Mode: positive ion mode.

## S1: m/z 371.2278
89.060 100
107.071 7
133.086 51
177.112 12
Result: Octaethylene glycol, OCCOCCOCCOCCOCCOCCOCCOCCO; C16H34O9, [M+H]+. No standard was run. Class: Organooxygen compounds. (p = 0.92). tR 222 s.
Ranked candidates for C16H34O9 [M+H]+: 0.92 Octaethylene glycol, OCCOCCOCCOCCOCCOCCOCCOCCO; 0.08 other
Peak formulas, by exact mass: 89.060 C4H9O2+; 107.071 C4H11O3+; 133.086 C6H13O3+; 177.112 C8H17O4+ (loss of C8H18O5)

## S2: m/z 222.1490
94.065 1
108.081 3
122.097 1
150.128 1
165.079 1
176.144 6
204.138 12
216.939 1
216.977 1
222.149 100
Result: Ion formula C13H20NO2+; adduct and structure open. (p = 0.99). tR 223 s.
Peak formulas, by exact mass: 94.065 C6H8N+ (loss of C7H12O2); 108.081 C7H10N+ (loss of C6H10O2); 122.097 C8H12N+ (loss of C5H8O2); 150.128 C10H16N+ (loss of C3H4O2); 176.144 C12H18N+ (loss of CH2O2); 204.138 C13H18NO+ (loss of H2O); 222.149 C13H20NO2+ (precursor)

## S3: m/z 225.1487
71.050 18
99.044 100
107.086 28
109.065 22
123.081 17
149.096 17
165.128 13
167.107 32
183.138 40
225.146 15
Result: Ion formula C13H21O3+; adduct and structure open. (p = 1.00). tR 223 s.
Peak formulas, by exact mass: 71.050 C4H7O+ (loss of C9H14O2); 99.044 C5H7O2+ (loss of C8H14O); 107.086 C8H11+ (loss of C5H10O3); 109.065 C7H9O+ (loss of C6H12O2); 123.081 C8H11O+ (loss of C5H10O2); 149.096 C10H13O+ (loss of C3H8O2); 165.128 C11H17O+ (loss of C2H4O2); 167.107 C10H15O2+ (loss of C3H6O); 183.138 C11H19O2+ (loss of C2H2O)

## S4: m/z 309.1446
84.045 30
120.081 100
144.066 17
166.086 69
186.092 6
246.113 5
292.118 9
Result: Likely formula C15H20N2O5 ([M+H]+, ion C15H21N2O5+). Class: Carboxylic acids and derivatives. (p = 0.99). tR 223 s.
Ranked candidates for C15H20N2O5 [M+H]+: 0.16 COC(=O)C(N)CCC(=O)NC(Cc1ccccc1)C(=O)O (in silico); 0.84 other
Peak formulas, by exact mass: 84.045 C4H6NO+; 120.081 C8H10N+ (loss of C7H11NO5); 144.066 C6H10NO3+ (loss of C9H11NO2); 166.086 C9H12NO2+ (loss of C6H9NO3); 186.092 C12H12NO+ (loss of C3H9NO4); 246.113 C14H16NO3+ (loss of CH5NO2); 292.118 C15H18NO5+ (loss of NH3)

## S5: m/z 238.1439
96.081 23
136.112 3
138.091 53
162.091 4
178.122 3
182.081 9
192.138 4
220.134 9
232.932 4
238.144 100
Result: Ion formula C13H20NO3+; adduct and structure open. (p = 0.99). tR 225 s.
Peak formulas, by exact mass: 96.081 C6H10N+ (loss of C7H10O3); 136.112 C9H14N+ (loss of C4H6O3); 138.091 C8H12NO+ (loss of C5H8O2); 162.091 C10H12NO+ (loss of C3H8O2); 182.081 C9H12NO3+ (loss of C4H8); 192.138 C12H18NO+ (loss of CH2O2); 220.134 C13H18NO2+ (loss of H2O); 238.144 C13H20NO3+ (precursor)

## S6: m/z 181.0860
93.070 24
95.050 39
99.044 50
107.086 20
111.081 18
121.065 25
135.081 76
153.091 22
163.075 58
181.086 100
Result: Ion formula C10H13O3+; adduct and structure open. (p = 1.00). tR 227 s.
Peak formulas, by exact mass: 93.070 C7H9+ (loss of C3H4O3); 95.050 C6H7O+ (loss of C4H6O2); 99.044 C5H7O2+ (loss of C5H6O); 107.086 C8H11+ (loss of C2H2O3); 111.081 C7H11O+ (loss of C3H2O2); 121.065 C8H9O+ (loss of C2H4O2); 135.081 C9H11O+ (loss of CH2O2); 153.091 C9H13O2+ (loss of CO); 163.075 C10H11O2+ (loss of H2O); 181.086 C10H13O3+ (precursor)

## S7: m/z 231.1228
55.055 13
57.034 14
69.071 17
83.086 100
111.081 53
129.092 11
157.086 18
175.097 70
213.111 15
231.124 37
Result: Ion formula C11H19O5+; adduct and structure open. (p = 0.99). tR 229 s.
Ranked candidates for C11H18O5 [M+H]+: 0.24 8-(oxiran-2-ylmethoxy)-8-oxooctanoic acid, O=C(O)CCCCCCC(=O)OCC1CO1; 0.03 O=C1CCCCCCC(=O)OC(CO)CO1 (in silico); 0.73 other
Peak formulas, by exact mass: 55.055 C4H7+ (loss of C7H12O5); 57.034 C3H5O+ (loss of C8H14O4); 69.071 C5H9+ (loss of C6H10O5); 83.086 C6H11+ (loss of C5H8O5); 111.081 C7H11O+ (loss of C4H8O4); 129.092 C7H13O2+ (loss of C4H6O3); 157.086 C8H13O3+ (loss of C3H6O2); 175.097 C8H15O4+ (loss of C3H4O); 231.124 C11H19O5+ (precursor)

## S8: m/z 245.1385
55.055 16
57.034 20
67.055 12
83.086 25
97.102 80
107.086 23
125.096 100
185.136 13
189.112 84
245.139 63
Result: Ion formula C12H21O5+; adduct and structure open. (p = 1.00). tR 232 s.
Peak formulas, by exact mass: 55.055 C4H7+ (loss of C8H14O5); 57.034 C3H5O+ (loss of C9H16O4); 67.055 C5H7+ (loss of C7H14O5); 83.086 C6H11+ (loss of C6H10O5); 97.102 C7H13+ (loss of C5H8O5); 107.086 C8H11+ (loss of C4H10O5); 125.096 C8H13O+ (loss of C4H8O4); 189.112 C9H17O4+ (loss of C3H4O); 245.139 C12H21O5+ (precursor)

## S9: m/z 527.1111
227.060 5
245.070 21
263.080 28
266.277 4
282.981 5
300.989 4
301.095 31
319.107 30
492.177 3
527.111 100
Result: Unknown. tR 233 s.

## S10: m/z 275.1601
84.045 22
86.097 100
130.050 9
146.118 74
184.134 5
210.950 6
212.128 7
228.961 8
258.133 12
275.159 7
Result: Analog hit: gamma-Glutamylleucine | CC(C)CC(N=C(O)CCC(N)C(=O)O)C(=O)O | [M+H]+ | delta +14.0157 | +CH2. Ion C12H23N2O5+, neutral C12H22N2O5. Suggests one more CH2 (methylated form or homolog). The link is tentative. tR 235 s.
Peak formulas, by exact mass: 84.045 C4H6NO+ (loss of C8H17NO4); 86.097 C5H12N+ (loss of C7H11NO5); 130.050 C5H8NO3+ (loss of C7H15NO2); 146.118 C7H16NO2+ (loss of C5H7NO3); 184.134 C10H18NO2+ (loss of C2H5NO3); 212.128 C11H18NO3+ (loss of CH5NO2); 275.159 C12H23N2O5+ (precursor)

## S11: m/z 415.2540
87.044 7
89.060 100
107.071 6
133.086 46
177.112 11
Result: Nonaethylene glycol, OCCOCCOCCOCCOCCOCCOCCOCCOCCO; C18H38O10, [M+H]+. No standard was run. Class: Organooxygen compounds. (p = 0.92). tR 237 s.
Ranked candidates for C18H38O10 [M+H]+: 0.92 Nonaethylene glycol, OCCOCCOCCOCCOCCOCCOCCOCCOCCO; 0.08 other
Peak formulas, by exact mass: 87.044 C4H7O2+; 89.060 C4H9O2+; 107.071 C4H11O3+; 133.086 C6H13O3+; 177.112 C8H17O4+

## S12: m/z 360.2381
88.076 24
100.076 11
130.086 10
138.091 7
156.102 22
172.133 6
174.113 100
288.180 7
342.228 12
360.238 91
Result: Likely formula C18H33NO6 ([M+H]+, ion C18H34NO6+). (p = 0.86). tR 238 s.
Peak formulas, by exact mass: 88.076 C4H10NO+; 100.076 C5H10NO+; 130.086 C6H12NO2+; 138.091 C8H12NO+; 156.102 C8H14NO2+; 172.133 C9H18NO2+ (loss of C9H16O4); 174.113 C8H16NO3+ (loss of C10H18O3); 288.180 C14H26NO5+ (loss of C4H8O); 342.228 C18H32NO5+ (loss of H2O); 360.238 C18H34NO6+ (precursor)

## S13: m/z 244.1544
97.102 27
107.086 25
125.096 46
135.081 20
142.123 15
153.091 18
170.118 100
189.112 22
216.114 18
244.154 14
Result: Ion formula C12H22NO4+; adduct and structure open. (p = 1.00). tR 241 s.
Peak formulas, by exact mass: 97.102 C7H13+ (loss of C5H9NO4); 107.086 C8H11+ (loss of C4H11NO4); 125.096 C8H13O+ (loss of C4H9NO3); 135.081 C9H11O+ (loss of C3H11NO3); 142.123 C8H16NO+ (loss of C4H6O3); 153.091 C9H13O2+ (loss of C3H9NO2); 170.118 C9H16NO2+ (loss of C3H6O2); 189.112 C9H17O4+ (loss of C3H5N); 244.154 C12H22NO4+ (precursor)

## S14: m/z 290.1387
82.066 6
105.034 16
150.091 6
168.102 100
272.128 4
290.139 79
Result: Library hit: Benzoylecgonine; C16H19NO4; [M+H]+; CN1C2CCC1C(C(=O)O)C(OC(=O)c1ccccc1)C2. Belongs to Benzenoids > Benzene and substituted derivatives. tR 244 s.
Peak formulas, by exact mass: 82.066 C5H8N+; 105.034 C7H5O+ benzoyl; 150.091 C9H12NO+ (loss of C7H8O3); 168.102 C9H14NO2+ (loss of C7H6O2); 272.128 C16H18NO3+ (loss of H2O); 290.139 C16H20NO4+ (precursor)

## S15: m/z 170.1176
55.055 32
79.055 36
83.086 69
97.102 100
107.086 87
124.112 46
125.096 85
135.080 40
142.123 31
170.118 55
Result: Ion formula C9H16NO2+; adduct and structure open. (p = 1.00). tR 247 s.
Peak formulas, by exact mass: 55.055 C4H7+ (loss of C5H9NO2); 79.055 C6H7+ (loss of C3H9NO2); 83.086 C6H11+ (loss of C3H5NO2); 97.102 C7H13+ (loss of C2H3NO2); 107.086 C8H11+ (loss of CH5NO2); 124.112 C8H14N+ (loss of CH2O2); 125.096 C8H13O+ (loss of CH3NO); 135.080 C9H11O+ (loss of H2O + NH3); 142.123 C8H16NO+ (loss of CO); 170.118 C9H16NO2+ (precursor)

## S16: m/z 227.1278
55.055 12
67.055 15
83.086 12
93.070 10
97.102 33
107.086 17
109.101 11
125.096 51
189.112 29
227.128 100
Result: Ion formula C12H19O4+; adduct and structure open. (p = 1.00). tR 247 s.
Peak formulas, by exact mass: 55.055 C4H7+ (loss of C8H12O4); 67.055 C5H7+ (loss of C7H12O4); 83.086 C6H11+ (loss of C6H8O4); 93.070 C7H9+ (loss of C5H10O4); 97.102 C7H13+ (loss of C5H6O4); 107.086 C8H11+ (loss of C4H8O4); 109.101 C8H13+ (loss of C4H6O4); 125.096 C8H13O+ (loss of C4H6O3); 189.112 C9H17O4+ (loss of C3H2); 227.128 C12H19O4+ (precursor)

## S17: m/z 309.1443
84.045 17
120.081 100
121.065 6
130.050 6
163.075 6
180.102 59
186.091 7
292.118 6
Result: Likely formula C15H20N2O5 ([M+H]+, ion C15H21N2O5+). Class: Carboxylic acids and derivatives. (p = 1.00). tR 248 s.
Ranked candidates for C15H20N2O5 [M+H]+: 0.23 COC(=O)C(Cc1ccccc1)NC(=O)CCC(N)C(=O)O (in silico); 0.77 other
Peak formulas, by exact mass: 84.045 C4H6NO+; 120.081 C8H10N+ (loss of C7H11NO5); 121.065 C8H9O+ (loss of C7H12N2O4); 130.050 C5H8NO3+ (loss of C10H13NO2); 163.075 C10H11O2+ (loss of C5H10N2O3); 180.102 C10H14NO2+ (loss of C5H7NO3); 186.091 C12H12NO+ (loss of C3H9NO4)

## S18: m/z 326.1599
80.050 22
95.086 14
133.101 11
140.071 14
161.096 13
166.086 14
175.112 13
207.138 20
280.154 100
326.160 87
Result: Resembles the [M+H]+ spectrum of 3-Pyrrolidineacetic acid, 2-carboxy-4-[(1Z,3E,5R)-5-carboxy-1-methyl-1,3-hexadien-1-yl]-, (2S,3S,4S)- (CC(=CC=CC(C)C(=O)O)C1CNC(C(=O)O)C1CC(=O)O, m/z 312.1442); the precursor differs by +CH2. That gives C16H23NO6 ([M+H]+). Suggests one more CH2 (methylated form or homolog). The scaffold is a hypothesis. tR 252 s.
Peak formulas, by exact mass: 80.050 C5H6N+; 95.086 C7H11+; 133.101 C10H13+ (loss of C6H11NO6); 140.071 C7H10NO2+ (loss of C9H14O4); 161.096 C11H13O+ (loss of C5H11NO5); 166.086 C9H12NO2+ (loss of C7H12O4); 175.112 C12H15O+ (loss of C4H9NO5); 207.138 C13H19O2+ (loss of C3H5NO4); 280.154 C15H22NO4+ (loss of CH2O2); 326.160 C16H24NO6+ (precursor)

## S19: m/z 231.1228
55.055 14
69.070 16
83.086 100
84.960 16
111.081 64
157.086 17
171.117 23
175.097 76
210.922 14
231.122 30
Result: Ion formula C11H19O5+; adduct and structure open. (p = 0.99). tR 255 s.
Ranked candidates for C11H18O5 [M+H]+: 0.13 8-(oxiran-2-ylmethoxy)-8-oxooctanoic acid, O=C(O)CCCCCCC(=O)OCC1CO1; 0.87 other
Peak formulas, by exact mass: 55.055 C4H7+ (loss of C7H12O5); 69.070 C5H9+ (loss of C6H10O5); 83.086 C6H11+ (loss of C5H8O5); 111.081 C7H11O+ (loss of C4H8O4); 157.086 C8H13O3+ (loss of C3H6O2); 175.097 C8H15O4+ (loss of C3H4O); 231.122 C11H19O5+ (precursor)

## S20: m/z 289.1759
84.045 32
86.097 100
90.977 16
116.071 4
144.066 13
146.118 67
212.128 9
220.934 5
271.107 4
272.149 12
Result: Likely formula C13H24N2O5 ([M+H]+, ion C13H25N2O5+). Class: Carboxylic acids and derivatives. (p = 0.98). tR 258 s.
Ranked candidates for C13H24N2O5 [M+H]+: 0.13 COC(=O)C(N)CCC(=O)NC(CC(C)C)C(=O)OC (in silico); 0.87 other
Peak formulas, by exact mass: 84.045 C4H6NO+; 86.097 C5H12N+; 116.071 C5H10NO2+ (loss of C8H15NO3); 144.066 C6H10NO3+ (loss of C7H15NO2); 146.118 C7H16NO2+ (loss of C6H9NO3); 212.128 C11H18NO3+ (loss of C2H7NO2); 272.149 C13H22NO5+ (loss of NH3)

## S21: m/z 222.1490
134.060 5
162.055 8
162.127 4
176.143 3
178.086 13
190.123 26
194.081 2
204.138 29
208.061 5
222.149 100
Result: Ion formula C13H20NO2+; adduct and structure open. (p = 0.99). tR 261 s.
Peak formulas, by exact mass: 134.060 C8H8NO+ (loss of C5H12O); 162.127 C11H16N+ (loss of C2H4O2); 176.143 C12H18N+ (loss of CH2O2); 178.086 C10H12NO2+ (loss of C3H8); 190.123 C12H16NO+ (loss of CH4O); 204.138 C13H18NO+ (loss of H2O); 222.149 C13H20NO2+ (precursor)

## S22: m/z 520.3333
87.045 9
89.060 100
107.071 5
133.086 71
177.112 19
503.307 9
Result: C22H46O12, seen as [M+NH4]+. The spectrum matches undecaethylene glycol, OCCOCCOCCOCCOCCOCCOCCOCCOCCOCCOCCO (MSI level 2). Isomers are not excluded. Class: Organooxygen compounds. tR 261 s.
Peak formulas, by exact mass: 87.045 C4H7O2+; 89.060 C4H9O2+; 133.086 C6H13O3+; 177.112 C8H17O4+; 503.307 C22H47O12+ (loss of NH3)

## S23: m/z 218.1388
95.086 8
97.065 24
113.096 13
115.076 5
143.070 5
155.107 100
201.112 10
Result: Ion formula C10H20NO4+; adduct and structure open. (p = 1.00). tR 263 s.
Peak formulas, by exact mass: 95.086 C7H11+ (loss of C3H9NO4); 97.065 C6H9O+ (loss of C4H11NO3); 113.096 C7H13O+ (loss of C3H7NO3); 115.076 C6H11O2+ (loss of C4H9NO2); 143.070 C7H11O3+ (loss of C3H9NO); 155.107 C9H15O2+ (loss of CH5NO2); 201.112 C10H17O4+ (loss of NH3)

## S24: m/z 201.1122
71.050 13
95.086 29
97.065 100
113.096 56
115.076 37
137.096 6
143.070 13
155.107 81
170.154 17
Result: Likely formula C10H16O4 ([M+H]+, ion C10H17O4+). (p = 0.85). tR 264 s.
Peak formulas, by exact mass: 71.050 C4H7O+ (loss of C6H10O3); 95.086 C7H11+ (loss of C3H6O4); 97.065 C6H9O+ (loss of C4H8O3); 113.096 C7H13O+ (loss of C3H4O3); 115.076 C6H11O2+ (loss of C4H6O2); 137.096 C9H13O+ (loss of CH2O2 + H2O); 143.070 C7H11O3+ (loss of C3H6O); 155.107 C9H15O2+ (loss of CH2O2)

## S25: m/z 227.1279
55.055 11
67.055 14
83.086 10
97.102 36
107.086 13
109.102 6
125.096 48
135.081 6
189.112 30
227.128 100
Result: Ion formula C12H19O4+; adduct and structure open. (p = 1.00). tR 269 s.
Peak formulas, by exact mass: 55.055 C4H7+ (loss of C8H12O4); 67.055 C5H7+ (loss of C7H12O4); 83.086 C6H11+ (loss of C6H8O4); 97.102 C7H13+ (loss of C5H6O4); 107.086 C8H11+ (loss of C4H8O4); 109.102 C8H13+ (loss of C4H6O4); 125.096 C8H13O+ (loss of C4H6O3); 135.081 C9H11O+ (loss of C3H8O3); 189.112 C9H17O4+ (loss of C3H2); 227.128 C12H19O4+ (precursor)

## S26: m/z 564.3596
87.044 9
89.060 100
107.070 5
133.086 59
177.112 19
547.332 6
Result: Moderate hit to dodecaethylene glycol, OCCOCCOCCOCCOCCOCCOCCOCCOCCOCCOCCOCCO; C24H50O13 as [M+NH4]+. The formula is firmer than the structure. Compound class: Organic oxygen compounds > Organooxygen compounds. tR 272 s.
Peak formulas, by exact mass: 87.044 C4H7O2+; 89.060 C4H9O2+; 133.086 C6H13O3+; 177.112 C8H17O4+

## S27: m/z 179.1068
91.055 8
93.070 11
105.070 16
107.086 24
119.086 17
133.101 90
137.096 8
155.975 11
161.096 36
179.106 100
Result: Ion formula C11H15O2+; adduct and structure open. (p = 1.00). tR 273 s.
Peak formulas, by exact mass: 91.055 C7H7+ (loss of C4H8O2); 93.070 C7H9+ (loss of C4H6O2); 105.070 C8H9+ (loss of C3H6O2); 107.086 C8H11+ (loss of C3H4O2); 119.086 C9H11+ (loss of C2H4O2); 133.101 C10H13+ (loss of CH2O2); 137.096 C9H13O+ (loss of C2H2O); 161.096 C11H13O+ (loss of H2O); 179.106 C11H15O2+ (precursor)

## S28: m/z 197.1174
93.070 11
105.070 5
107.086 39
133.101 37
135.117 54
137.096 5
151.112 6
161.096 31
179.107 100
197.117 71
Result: Level 2: Loliolide | C11H16O3 | [M+H]+ | CC1(C)CC(O)CC2(C)OC(=O)C=C12. Class: Organoheterocyclic compounds / Benzofurans. tR 273 s.
Peak formulas, by exact mass: 93.070 C7H9+ (loss of C4H8O3); 105.070 C8H9+ (loss of C3H8O3); 107.086 C8H11+ (loss of C3H6O3); 133.101 C10H13+ (loss of CH2O2 + H2O); 135.117 C10H15+ (loss of CH2O3); 137.096 C9H13O+ (loss of C2H4O2); 151.112 C10H15O+ (loss of CH2O2); 161.096 C11H13O+ (loss of 2 H2O); 179.107 C11H15O2+ (loss of H2O); 197.117 C11H17O3+ (precursor)

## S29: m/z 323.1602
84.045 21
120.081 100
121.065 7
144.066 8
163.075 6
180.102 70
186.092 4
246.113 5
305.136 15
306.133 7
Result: Level 3: related to the [M+H]+ ion of 3-amino-4-((1-methoxy-1-oxo-3-phenylpropan-2-yl)amino)-2-oxobutanoic acid pentanoyl chloride, CCCCC(=O)NC(CNC(Cc1ccccc1)C(=O)OC)C(=O)C(=O)O, with -C3H4O (-56.0262 Da). That gives C16H22N2O5 ([M+H]+). The formula is firmer than the structure. tR 278 s.
Peak formulas, by exact mass: 120.081 C8H10N+; 121.065 C8H9O+; 144.066 C6H10NO3+ (loss of C10H13NO2); 163.075 C10H11O2+ (loss of C6H12N2O3); 180.102 C10H14NO2+ (loss of C6H9NO3)

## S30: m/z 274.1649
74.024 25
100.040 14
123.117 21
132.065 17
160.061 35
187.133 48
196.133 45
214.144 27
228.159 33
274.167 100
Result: Likely formula C13H23NO5 ([M+H]+, ion C13H24NO5+). (p = 0.94). tR 282 s.
Peak formulas, by exact mass: 74.024 C2H4NO2+; 100.040 C4H6NO2+ (loss of C9H18O3); 123.117 C9H15+ (loss of C4H9NO5); 132.065 C5H10NO3+ (loss of C8H14O2); 160.061 C6H10NO4+ (loss of C7H14O); 187.133 C10H19O3+ (loss of C3H5NO2); 196.133 C11H18NO2+ (loss of C2H6O3); 214.144 C11H20NO3+ (loss of C2H4O2); 228.159 C12H22NO3+ (loss of CH2O2); 274.167 C13H24NO5+ (precursor)

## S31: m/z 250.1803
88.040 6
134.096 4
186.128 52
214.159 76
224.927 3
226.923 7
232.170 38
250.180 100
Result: Likely formula C15H23NO2 ([M+H]+, ion C15H24NO2+). (p = 0.94). tR 284 s.
Peak formulas, by exact mass: 88.040 C3H6NO2+ (loss of C12H18); 134.096 C9H12N+ (loss of C6H12O2); 186.128 C13H16N+ (loss of C2H8O2); 214.159 C15H20N+ (loss of 2 H2O); 232.170 C15H22NO+ (loss of H2O); 250.180 C15H24NO2+ (precursor)

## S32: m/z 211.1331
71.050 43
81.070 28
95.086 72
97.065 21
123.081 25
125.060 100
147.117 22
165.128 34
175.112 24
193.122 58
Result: Ion formula C12H19O3+; adduct and structure open. (p = 1.00). tR 285 s.
Ranked candidates for C12H18O3 [M+H]+: 0.15 Pestatheranone A, CCCC(=O)CCCC1=C(C)C(=O)OC1; 0.85 other
Peak formulas, by exact mass: 71.050 C4H7O+ (loss of C8H12O2); 81.070 C6H9+ (loss of C6H10O3); 95.086 C7H11+ (loss of C5H8O3); 97.065 C6H9O+ (loss of C6H10O2); 123.081 C8H11O+ (loss of C4H8O2); 125.060 C7H9O2+ (loss of C5H10O); 147.117 C11H15+ (loss of CH2O2 + H2O); 165.128 C11H17O+ (loss of CH2O2); 175.112 C12H15O+ (loss of 2 H2O); 193.122 C12H17O2+ (loss of H2O)

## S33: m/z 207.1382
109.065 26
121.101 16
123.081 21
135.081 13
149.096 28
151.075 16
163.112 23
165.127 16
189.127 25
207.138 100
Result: Ion formula C13H19O2+; adduct and structure open. (p = 1.00). tR 289 s.
Peak formulas, by exact mass: 109.065 C7H9O+ (loss of C6H10O); 121.101 C9H13+ (loss of C4H6O2); 123.081 C8H11O+ (loss of C5H8O); 135.081 C9H11O+ (loss of C4H8O); 149.096 C10H13O+ (loss of C3H6O); 151.075 C9H11O2+ (loss of C4H8); 163.112 C11H15O+ (loss of C2H4O); 165.127 C11H17O+ (loss of C2H2O); 189.127 C13H17O+ (loss of H2O); 207.138 C13H19O2+ (precursor)

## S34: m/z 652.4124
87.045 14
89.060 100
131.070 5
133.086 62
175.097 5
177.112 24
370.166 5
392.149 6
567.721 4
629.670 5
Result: Level 3: C28H58O15 | [M+NH4]+ | HO-PEG14-OH or isomer | C(COCCOCCOCCOCCOCCOCCOCCOCCOCCOCCOCCO)OCCOCCO. tR 290 s.
Peak formulas, by exact mass: 87.045 C4H7O2+; 89.060 C4H9O2+; 131.070 C6H11O3+; 133.086 C6H13O3+; 175.097 C8H15O4+; 177.112 C8H17O4+

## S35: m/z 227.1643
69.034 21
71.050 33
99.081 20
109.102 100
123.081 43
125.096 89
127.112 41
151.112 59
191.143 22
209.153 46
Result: Likely formula C13H22O3 ([M+H]+, ion C13H23O3+). (p = 0.88). tR 293 s.
Ranked candidates for C13H22O3 [M+H]+: 0.19 6,6-dimethyl-2,5,10-undecanetrione, CC(=O)CCCC(C)(C)C(=O)CCC(C)=O; 0.81 other
Peak formulas, by exact mass: 69.034 C4H5O+ (loss of C9H18O2); 71.050 C4H7O+ (loss of C9H16O2); 99.081 C6H11O+ (loss of C7H12O2); 109.102 C8H13+ (loss of C5H10O3); 123.081 C8H11O+ (loss of C5H12O2); 125.096 C8H13O+ (loss of C5H10O2); 127.112 C8H15O+ (loss of C5H8O2); 151.112 C10H15O+ (loss of C3H8O2); 191.143 C13H19O+ (loss of 2 H2O); 209.153 C13H21O2+ (loss of H2O)

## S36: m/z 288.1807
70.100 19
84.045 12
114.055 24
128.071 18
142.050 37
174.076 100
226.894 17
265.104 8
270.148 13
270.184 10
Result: Ion formula C14H26NO5+; adduct and structure open. Class: Carboxylic acids and derivatives. (p = 0.97). tR 294 s.
Peak formulas, by exact mass: 84.045 C4H6NO+; 114.055 C5H8NO2+ (loss of C9H18O3); 128.071 C6H10NO2+ (loss of C8H16O3); 142.050 C6H8NO3+ (loss of C8H18O2); 174.076 C7H12NO4+ (loss of C7H14O)

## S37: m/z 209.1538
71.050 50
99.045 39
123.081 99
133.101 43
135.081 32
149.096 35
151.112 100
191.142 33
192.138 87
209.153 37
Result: Ion formula C13H21O2+; adduct and structure open. (p = 1.00) May be an in-source fragment of S35. tR 296 s.
Peak formulas, by exact mass: 71.050 C4H7O+ (loss of C9H14O); 99.045 C5H7O2+ (loss of C8H14); 123.081 C8H11O+ (loss of C5H10O); 133.101 C10H13+ (loss of C3H8O2); 135.081 C9H11O+ (loss of C4H10O); 149.096 C10H13O+ (loss of C3H8O); 151.112 C10H15O+ (loss of C3H6O); 209.153 C13H21O2+ (precursor)

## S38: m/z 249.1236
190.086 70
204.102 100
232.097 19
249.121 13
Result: Likely formula C13H16N2O3 ([M+H]+, ion C13H17N2O3+). (p = 0.93). tR 300 s.
Ranked candidates for C13H16N2O3 [M+H]+: 0.30 2-(5-methoxy-1,3-dimethyl-2-oxoindol-3-yl)acetamide, COc1ccc2c(c1)C(C)(CC(N)=O)C(=O)N2C; 0.70 other
Peak formulas, by exact mass: 190.086 C11H12NO2+ (loss of C2H5NO); 204.102 C12H14NO2+ (loss of CH3NO); 232.097 C13H14NO3+ (loss of NH3); 249.121 C13H17N2O3+ (precursor)

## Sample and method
Source given for the study: environmental samples
Run details: method: laboratory 7; extract: PPL solid-phase extraction; material: algae extract
Data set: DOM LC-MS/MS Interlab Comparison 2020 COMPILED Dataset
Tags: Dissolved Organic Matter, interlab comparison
